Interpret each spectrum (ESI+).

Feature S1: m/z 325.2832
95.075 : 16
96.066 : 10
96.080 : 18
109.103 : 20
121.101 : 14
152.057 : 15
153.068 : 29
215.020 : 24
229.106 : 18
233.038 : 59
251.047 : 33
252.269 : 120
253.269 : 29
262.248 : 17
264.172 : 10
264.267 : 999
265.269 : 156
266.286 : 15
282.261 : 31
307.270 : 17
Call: The ion is C19H37N2O2+. Confidence 0.98. Eluted at 6.1 min.
Peak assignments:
252.269 C17H34N+ (loss of C2H3NO2)
264.267 C18H34N+ (loss of CH3NO2)

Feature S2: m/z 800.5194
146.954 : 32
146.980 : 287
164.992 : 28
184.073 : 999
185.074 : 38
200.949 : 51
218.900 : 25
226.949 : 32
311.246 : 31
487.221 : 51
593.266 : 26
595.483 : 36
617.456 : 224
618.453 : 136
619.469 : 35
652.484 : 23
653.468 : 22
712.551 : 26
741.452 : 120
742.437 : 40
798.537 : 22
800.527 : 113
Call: The ion is C44H76NNaO8P+. Confidence 0.98. Eluted at 8.5 min.
Peak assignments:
146.980 C2H5NaO4P+
487.221 C25H37NaO6P+
742.437 C40H66NNaO8P+ (loss of C4H10)

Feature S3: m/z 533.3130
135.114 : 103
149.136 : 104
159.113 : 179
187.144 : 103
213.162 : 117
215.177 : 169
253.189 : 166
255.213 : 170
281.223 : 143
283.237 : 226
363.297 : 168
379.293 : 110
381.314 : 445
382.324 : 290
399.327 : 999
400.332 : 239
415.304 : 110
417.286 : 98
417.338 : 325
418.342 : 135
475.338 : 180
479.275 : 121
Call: C27H49O8S+; most likely C27H48O8S as [M+H]+. No structure assigned. Likely class: Steroids and steroid derivatives. Confidence 0.77. Eluted at 5.1 min.
Peak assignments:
213.162 C16H21+
215.177 C16H23+
255.213 C16H31S+
281.223 C21H29+
381.314 C24H45OS+
399.327 C24H47O2S+
415.304 C23H43O6+
417.338 C24H49O3S+
479.275 C27H43O5S+ (loss of 3 H2O)

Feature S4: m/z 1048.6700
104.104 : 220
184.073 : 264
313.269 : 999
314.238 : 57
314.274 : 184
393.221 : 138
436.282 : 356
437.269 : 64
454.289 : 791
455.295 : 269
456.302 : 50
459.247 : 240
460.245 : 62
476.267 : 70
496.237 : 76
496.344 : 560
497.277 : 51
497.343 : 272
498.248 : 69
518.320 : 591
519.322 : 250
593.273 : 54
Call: Unknown. Eluted at 5.9 min.

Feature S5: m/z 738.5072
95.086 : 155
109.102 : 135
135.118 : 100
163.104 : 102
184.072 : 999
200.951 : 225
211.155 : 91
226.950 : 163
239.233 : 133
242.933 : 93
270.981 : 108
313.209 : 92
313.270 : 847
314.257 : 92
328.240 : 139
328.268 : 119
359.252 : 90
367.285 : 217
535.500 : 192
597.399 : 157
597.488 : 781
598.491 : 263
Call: The ion is C41H73NO8P+. Likely class: Glycerophospholipids. Confidence 0.96. Eluted at 8.8 min.
Peak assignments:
95.086 C7H11+
109.102 C8H13+
184.072 C5H15NO4P+
239.233 C16H31O+
313.209 C14H34O5P+
313.270 C19H37O3+
597.488 C39H65O4+

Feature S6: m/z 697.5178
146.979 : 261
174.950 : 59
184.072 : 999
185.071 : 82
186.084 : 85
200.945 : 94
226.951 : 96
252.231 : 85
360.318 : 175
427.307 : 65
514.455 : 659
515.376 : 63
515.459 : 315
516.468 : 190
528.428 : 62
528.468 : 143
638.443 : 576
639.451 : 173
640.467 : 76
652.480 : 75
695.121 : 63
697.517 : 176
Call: The ion is C37H75N2NaO6P+. Confidence 0.98. Eluted at 8.4 min.
Peak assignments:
252.231 C16H30NO+
360.318 C22H43NNaO+
515.376 C27H57NaO5P+
638.443 C34H66NNaO6P+ (loss of C3H9N)
640.467 C34H68NNaO6P+ (loss of C3H7N)
697.517 precursor

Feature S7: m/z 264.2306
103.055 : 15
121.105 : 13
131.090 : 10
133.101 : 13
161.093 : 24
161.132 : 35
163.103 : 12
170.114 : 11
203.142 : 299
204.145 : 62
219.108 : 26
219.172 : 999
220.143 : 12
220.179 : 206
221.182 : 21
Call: The ion is C17H30NO+. Likely class: Benzene and substituted derivatives. Confidence 1.00. Eluted at 4.4 min.
Peak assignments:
219.172 C15H23O+ (loss of C2H7N)

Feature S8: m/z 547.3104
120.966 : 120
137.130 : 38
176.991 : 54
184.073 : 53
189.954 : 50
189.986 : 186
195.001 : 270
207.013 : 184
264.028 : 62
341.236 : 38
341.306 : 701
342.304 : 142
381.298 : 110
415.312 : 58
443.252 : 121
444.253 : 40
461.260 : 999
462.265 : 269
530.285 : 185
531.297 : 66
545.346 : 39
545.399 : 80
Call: The ion is best explained as C23H44ClN8O5+. Eluted at 7.1 min.
Peak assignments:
443.252 C20H36ClN6O3+
461.260 C20H38ClN6O4+ (loss of C3H6N2O)
530.285 C23H41ClN7O5+ (loss of NH3)

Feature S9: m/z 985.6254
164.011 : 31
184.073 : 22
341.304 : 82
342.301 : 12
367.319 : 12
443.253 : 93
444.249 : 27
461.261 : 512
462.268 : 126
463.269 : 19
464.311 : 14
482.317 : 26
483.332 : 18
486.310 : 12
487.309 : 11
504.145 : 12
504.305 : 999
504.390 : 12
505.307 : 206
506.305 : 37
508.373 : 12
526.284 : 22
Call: The ion is C46H96N2NaO14P2+. Likely class: Glycerophospholipids. Confidence 0.97. Eluted at 6.4 min.

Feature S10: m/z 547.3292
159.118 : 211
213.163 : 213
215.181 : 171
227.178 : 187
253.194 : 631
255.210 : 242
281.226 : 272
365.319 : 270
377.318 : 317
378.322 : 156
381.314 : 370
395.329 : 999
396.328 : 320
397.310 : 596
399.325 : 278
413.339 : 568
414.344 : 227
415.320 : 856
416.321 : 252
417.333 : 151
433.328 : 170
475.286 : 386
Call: C28H51O8S+; most likely C28H50O8S as [M+H]+. No structure assigned. Likely class: Steroids and steroid derivatives. Confidence 0.92. Eluted at 4.9 min.
Peak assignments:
213.163 C16H21+
215.181 C13H27S+
227.178 C17H23+
253.194 C19H25+
255.210 C19H27+
377.318 C25H45S+
395.329 C25H47OS+
413.339 C25H49O2S+
475.286 C28H43O4S+ (loss of H8O4)

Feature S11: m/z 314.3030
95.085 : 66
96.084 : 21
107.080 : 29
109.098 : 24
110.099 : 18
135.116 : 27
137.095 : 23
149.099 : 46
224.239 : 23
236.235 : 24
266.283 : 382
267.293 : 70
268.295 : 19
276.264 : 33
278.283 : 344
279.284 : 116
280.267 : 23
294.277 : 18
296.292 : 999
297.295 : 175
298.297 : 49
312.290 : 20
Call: C19H40NO2+; most likely C19H39NO2 as [M+H]+. No structure assigned. Confidence 0.94. Eluted at 5.5 min.
Peak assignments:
95.085 C7H11+
266.283 C18H36N+ (loss of CH4O2)
278.283 C19H36N+ (loss of 2 H2O)
296.292 C19H38NO+ (loss of H2O)

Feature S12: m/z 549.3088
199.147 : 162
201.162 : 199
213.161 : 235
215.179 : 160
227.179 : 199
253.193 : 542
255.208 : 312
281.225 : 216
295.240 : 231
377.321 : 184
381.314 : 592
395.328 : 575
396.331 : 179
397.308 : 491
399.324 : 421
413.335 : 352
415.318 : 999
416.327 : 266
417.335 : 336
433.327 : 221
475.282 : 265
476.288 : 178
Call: C27H49O9S+; most likely C27H48O9S as [M+H]+. No structure assigned. Likely class: Steroids and steroid derivatives. Confidence 0.94. Eluted at 5.0 min.
Chance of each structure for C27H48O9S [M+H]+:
5beta-scymnol sulfate, CC(CCC(O)C(CO)COS(=O)(=O)O)C1CCC2C3C(O)CC4CC(O)CCC4(C)C3CC(O)C12C (0.11)
something else (0.89)
Peak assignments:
199.147 C15H19+
201.162 C15H21+
213.161 C16H21+
215.179 C16H23+
227.179 C17H23+
253.193 C19H25+
255.208 C19H27+
295.240 C22H31+
381.314 C24H45OS+
397.308 C24H45O2S+
399.324 C24H47O2S+
415.318 C24H47O3S+
417.335 C24H49O3S+

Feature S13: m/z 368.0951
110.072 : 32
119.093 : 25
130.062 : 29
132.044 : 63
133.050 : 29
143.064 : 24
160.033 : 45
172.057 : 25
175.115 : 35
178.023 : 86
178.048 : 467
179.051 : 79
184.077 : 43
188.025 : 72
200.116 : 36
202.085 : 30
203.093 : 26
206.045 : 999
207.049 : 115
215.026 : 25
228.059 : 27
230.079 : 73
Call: C16H18NO9+; most likely C16H17NO9 as [M+H]+. No structure assigned. Confidence 0.94. Eluted at 0.8 min.
Chance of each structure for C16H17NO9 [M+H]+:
Xanthurenate-8-O-glucoside, O=C(O)c1cc(O)c2cccc(OC3OC(CO)C(O)C(O)C3O)c2n1 (0.18)
O=C(O)c1cc(OC2OC(CO)C(O)C(O)C2O)c2cccc(O)c2n1 (0.03)
something else (0.79)
Peak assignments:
132.044 C8H6NO+
178.048 C9H8NO3+
206.045 C10H8NO4+
230.079 C13H12NO3+

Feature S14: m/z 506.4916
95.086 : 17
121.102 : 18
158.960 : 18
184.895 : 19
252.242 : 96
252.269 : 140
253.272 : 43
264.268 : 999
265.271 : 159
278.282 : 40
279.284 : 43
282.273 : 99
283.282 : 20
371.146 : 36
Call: Cer 18:1;O2/15:0, C33H65NO3, [M+H-H2O]+; ceramide by its class-specific fragments. Eluted at 9.1 min.
Peak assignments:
264.268 C18H34N+
278.282 C19H36N+

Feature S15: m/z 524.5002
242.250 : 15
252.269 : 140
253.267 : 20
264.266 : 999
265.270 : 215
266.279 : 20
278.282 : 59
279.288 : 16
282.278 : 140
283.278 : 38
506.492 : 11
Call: Head-group and chain ions give ceramide: Cer 18:1;O2/15:0, C33H65NO3, [M+H]+. Eluted at 9.1 min.
Peak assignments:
252.269 C17H34N+
264.266 C18H34N+
278.282 C19H36N+
282.278 C18H36NO+

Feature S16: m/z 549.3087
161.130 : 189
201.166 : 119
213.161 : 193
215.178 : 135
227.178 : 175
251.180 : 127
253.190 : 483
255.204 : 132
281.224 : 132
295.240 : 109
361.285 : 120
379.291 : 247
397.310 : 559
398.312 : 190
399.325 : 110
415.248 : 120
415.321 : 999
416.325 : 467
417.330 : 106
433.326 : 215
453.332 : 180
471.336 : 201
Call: C27H49O9S+; most likely C27H48O9S as [M+H]+. No structure assigned. Likely class: Steroids and steroid derivatives. Confidence 0.94. Eluted at 5.5 min.
Chance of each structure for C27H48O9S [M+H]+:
5beta-scymnol sulfate, CC(CCC(O)C(CO)COS(=O)(=O)O)C1CCC2C3C(O)CC4CC(O)CCC4(C)C3CC(O)C12C (0.30)
something else (0.70)
Peak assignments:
201.166 C12H25S+
213.161 C16H21+
215.178 C16H23+
227.178 C17H23+
251.180 C16H27S+
281.224 C21H29+
295.240 C22H31+
397.310 C24H45O2S+
399.325 C24H47O2S+
415.321 C24H47O3S+

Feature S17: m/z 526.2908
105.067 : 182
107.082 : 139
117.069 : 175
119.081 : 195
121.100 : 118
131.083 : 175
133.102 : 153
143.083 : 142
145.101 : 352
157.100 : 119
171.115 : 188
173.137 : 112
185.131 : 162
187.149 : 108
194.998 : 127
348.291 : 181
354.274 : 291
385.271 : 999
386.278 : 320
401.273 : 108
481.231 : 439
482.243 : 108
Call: The ion is C27H45NO7P+. Confidence 0.99. Eluted at 5.7 min.
Peak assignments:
117.069 C9H9+
121.100 C9H13+
131.083 C10H11+
145.101 C11H13+
157.100 C12H13+
171.115 C13H15+
185.131 C14H17+
385.271 C25H37O3+
386.278 C21H41NO3P+
481.231 C25H38O7P+ (loss of C2H7N)

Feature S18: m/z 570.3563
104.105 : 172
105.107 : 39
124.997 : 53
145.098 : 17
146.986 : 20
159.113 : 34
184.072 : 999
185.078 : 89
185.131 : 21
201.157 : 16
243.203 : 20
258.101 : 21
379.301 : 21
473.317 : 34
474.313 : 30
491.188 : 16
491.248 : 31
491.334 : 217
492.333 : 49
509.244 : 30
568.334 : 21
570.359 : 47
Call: LPC 22:5, C30H52NO7P, [M+H]+; lysophosphatidylcholine by its class-specific fragments. The chain is known only by its carbons and double bonds. Eluted at 5.9 min.
Peak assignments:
104.105 C5H14NO+
184.072 C5H15NO4P+

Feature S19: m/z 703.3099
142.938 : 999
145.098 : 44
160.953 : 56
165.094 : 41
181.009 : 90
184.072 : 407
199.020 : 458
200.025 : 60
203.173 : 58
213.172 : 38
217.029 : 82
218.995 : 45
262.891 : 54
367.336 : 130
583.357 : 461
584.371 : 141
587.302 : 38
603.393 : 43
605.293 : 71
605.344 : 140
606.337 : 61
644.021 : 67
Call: Unassigned. Eluted at 5.3 min.

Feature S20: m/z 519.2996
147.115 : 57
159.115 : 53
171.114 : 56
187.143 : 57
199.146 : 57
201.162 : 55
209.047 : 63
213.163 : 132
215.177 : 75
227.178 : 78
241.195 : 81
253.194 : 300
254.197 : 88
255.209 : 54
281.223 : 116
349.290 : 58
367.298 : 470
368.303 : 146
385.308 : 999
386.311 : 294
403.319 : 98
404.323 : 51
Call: Level 3: C26H46O8S | [M+H]+ | CC(CCC(CCO)OS(=O)(=O)O)C1CCC2C3C(O)CC4CC(O)CCC4(C)C3CC(O)C12C or isomer. Eluted at 4.6 min.
Peak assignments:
147.115 C11H15+
159.115 C12H15+
199.146 C15H19+
201.162 C15H21+
213.163 C16H21+
215.177 C16H23+
227.178 C17H23+
253.194 C19H25+
255.209 C19H27+
281.223 C21H29+
367.298 C23H43OS+
385.308 C23H45O2S+
403.319 C23H47O3S+

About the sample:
Source given for the study: animalia
Mass spectrometer: maXis
Preparation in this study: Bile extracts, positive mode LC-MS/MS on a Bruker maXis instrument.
Method: positive mode LC-MS/MS, maXis
Material: bile
Project: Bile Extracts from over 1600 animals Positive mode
